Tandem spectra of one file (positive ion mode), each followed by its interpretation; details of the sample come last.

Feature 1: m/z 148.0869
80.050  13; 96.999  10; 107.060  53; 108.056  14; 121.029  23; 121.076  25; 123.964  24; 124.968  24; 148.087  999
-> The ion is C8H10N3+. Elutes at 527 s.
Peaks:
  80.050: C5H6N+ (C3H4N2 lost)
  107.060: C6H7N2+ (C2H3N lost)
  108.056: C5H6N3+ (C3H4 lost)
  121.076: C7H9N2+ (HCN lost)
  148.087: C8H10N3+ precursor

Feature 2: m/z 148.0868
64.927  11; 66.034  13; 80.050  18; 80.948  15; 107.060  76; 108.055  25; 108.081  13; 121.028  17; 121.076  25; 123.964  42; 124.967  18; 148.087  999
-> The ion is C8H10N3+. Elutes at 547 s.
Peaks:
  66.034: C4H4N+ (C4H6N2 lost)
  80.050: C5H6N+ (C3H4N2 lost)
  107.060: C6H7N2+ (C2H3N lost)
  108.055: C5H6N3+ (C3H4 lost)
  108.081: C7H10N+ (CN2 lost)
  121.076: C7H9N2+ (HCN lost)
  148.087: C8H10N3+ precursor

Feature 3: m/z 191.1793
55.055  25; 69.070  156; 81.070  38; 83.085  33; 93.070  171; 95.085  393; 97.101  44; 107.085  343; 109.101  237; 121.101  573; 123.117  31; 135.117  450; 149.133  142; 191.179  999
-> The ion is C14H23+. Elutes at 458 s.
Peaks:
  55.055: C4H7+
  69.070: C5H9+
  81.070: C6H9+
  83.085: C6H11+
  93.070: C7H9+ (C7H14 lost)
  95.085: C7H11+ (C7H12 lost)
  97.101: C7H13+ (C7H10 lost)
  107.085: C8H11+ (C6H12 lost)
  109.101: C8H13+ (C6H10 lost)
  121.101: C9H13+ (C5H10 lost)
  123.117: C9H15+ (C5H8 lost)
  135.117: C10H15+ (C4H8 lost)
  149.133: C11H17+ (C3H6 lost)
  191.179: C14H23+ precursor

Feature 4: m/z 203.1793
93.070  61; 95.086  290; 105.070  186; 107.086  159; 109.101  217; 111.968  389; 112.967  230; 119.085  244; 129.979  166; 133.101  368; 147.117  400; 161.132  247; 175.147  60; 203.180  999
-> The ion is C15H23+. Elutes at 480 s.
Peaks:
  93.070: C7H9+
  95.086: C7H11+
  105.070: C8H9+ (C7H14 lost)
  107.086: C8H11+ (C7H12 lost)
  109.101: C8H13+ (C7H10 lost)
  119.085: C9H11+ (C6H12 lost)
  133.101: C10H13+ (C5H10 lost)
  147.117: C11H15+ (C4H8 lost)
  161.132: C12H17+ (C3H6 lost)
  175.147: C13H19+ (C2H4 lost)
  203.180: C15H23+ precursor

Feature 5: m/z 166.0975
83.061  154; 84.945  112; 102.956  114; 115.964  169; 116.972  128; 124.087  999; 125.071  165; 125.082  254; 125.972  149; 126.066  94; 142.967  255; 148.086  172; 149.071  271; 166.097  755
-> C8H12N3O+; most likely C8H11N3O as [M+H]+. No structure assigned. Elutes at 557 s.
Peaks:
  83.061: C4H7N2+ (C4H5NO lost)
  124.087: C6H10N3+ (C2H2O lost)
  125.071: C6H9N2O+ (C2H3N lost)
  126.066: C5H8N3O+ (C3H4 lost)
  148.086: C8H10N3+ (H2O lost)
  149.071: C8H9N2O+ (NH3 lost)
  166.097: C8H12N3O+ precursor

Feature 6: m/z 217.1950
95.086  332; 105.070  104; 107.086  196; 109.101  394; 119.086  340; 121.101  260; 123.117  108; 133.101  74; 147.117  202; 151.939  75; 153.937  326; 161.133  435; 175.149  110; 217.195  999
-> The ion is C16H25+. Elutes at 461 s.
Peaks:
  95.086: C7H11+
  105.070: C8H9+
  107.086: C8H11+
  109.101: C8H13+
  119.086: C9H11+ (C7H14 lost)
  121.101: C9H13+ (C7H12 lost)
  123.117: C9H15+ (C7H10 lost)
  133.101: C10H13+ (C6H12 lost)
  147.117: C11H15+ (C5H10 lost)
  161.133: C12H17+ (C4H8 lost)
  175.149: C13H19+ (C3H6 lost)
  217.195: C16H25+ precursor

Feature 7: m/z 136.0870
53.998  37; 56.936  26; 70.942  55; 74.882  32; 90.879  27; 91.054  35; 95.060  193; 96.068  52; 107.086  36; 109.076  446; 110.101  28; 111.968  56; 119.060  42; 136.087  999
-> The ion is C7H10N3+. Elutes at 487 s.
Peaks:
  95.060: C5H7N2+ (C2H3N lost)
  109.076: C6H9N2+ (HCN lost)
  119.060: C7H7N2+ (NH3 lost)
  136.087: C7H10N3+ precursor

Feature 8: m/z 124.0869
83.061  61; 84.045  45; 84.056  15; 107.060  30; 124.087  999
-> The ion is C6H10N3+. Elutes at 561 s.
Peaks:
  83.061: C4H7N2+ (C2H3N lost)
  84.056: C3H6N3+ (C3H4 lost)
  107.060: C6H7N2+ (NH3 lost)
  124.087: C6H10N3+ precursor

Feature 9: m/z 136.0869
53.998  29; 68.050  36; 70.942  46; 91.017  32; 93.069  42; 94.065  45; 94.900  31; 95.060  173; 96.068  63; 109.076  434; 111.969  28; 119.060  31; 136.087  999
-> The ion is C7H10N3+. Elutes at 502 s.
Peaks:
  68.050: C4H6N+ (C3H4N2 lost)
  94.065: C6H8N+ (CH2N2 lost)
  95.060: C5H7N2+ (C2H3N lost)
  109.076: C6H9N2+ (HCN lost)
  119.060: C7H7N2+ (NH3 lost)
  136.087: C7H10N3+ precursor

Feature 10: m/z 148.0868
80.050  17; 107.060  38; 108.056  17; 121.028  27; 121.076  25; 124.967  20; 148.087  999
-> The ion is C8H10N3+. Elutes at 506 s.
Peaks:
  80.050: C5H6N+ (C3H4N2 lost)
  107.060: C6H7N2+ (C2H3N lost)
  108.056: C5H6N3+ (C3H4 lost)
  121.076: C7H9N2+ (HCN lost)
  148.087: C8H10N3+ precursor

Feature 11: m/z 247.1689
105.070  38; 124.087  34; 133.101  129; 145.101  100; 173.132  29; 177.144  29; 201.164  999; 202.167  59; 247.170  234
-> The ion is C16H23O2+. Elutes at 458 s.
Peaks:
  133.101: C10H13+
  145.101: C11H13+
  201.164: C15H21+ (CH2O2 lost)
  247.170: C16H23O2+ precursor

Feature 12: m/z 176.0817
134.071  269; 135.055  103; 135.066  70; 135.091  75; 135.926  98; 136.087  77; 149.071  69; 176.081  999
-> The ion is C9H10N3O+. Elutes at 558 s.
Peaks:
  134.071: C7H8N3+ (C2H2O lost)
  135.055: C7H7N2O+ (C2H3N lost)
  149.071: C8H9N2O+ (HCN lost)
  176.081: C9H10N3O+ precursor

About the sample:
Source: Rattus
Mass spectrometer: Q Exactive
Preparation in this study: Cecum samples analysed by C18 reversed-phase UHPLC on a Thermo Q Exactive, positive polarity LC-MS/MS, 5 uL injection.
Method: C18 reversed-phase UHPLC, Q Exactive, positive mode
Material: cecum
Dataset: SEED - Rat Cecum
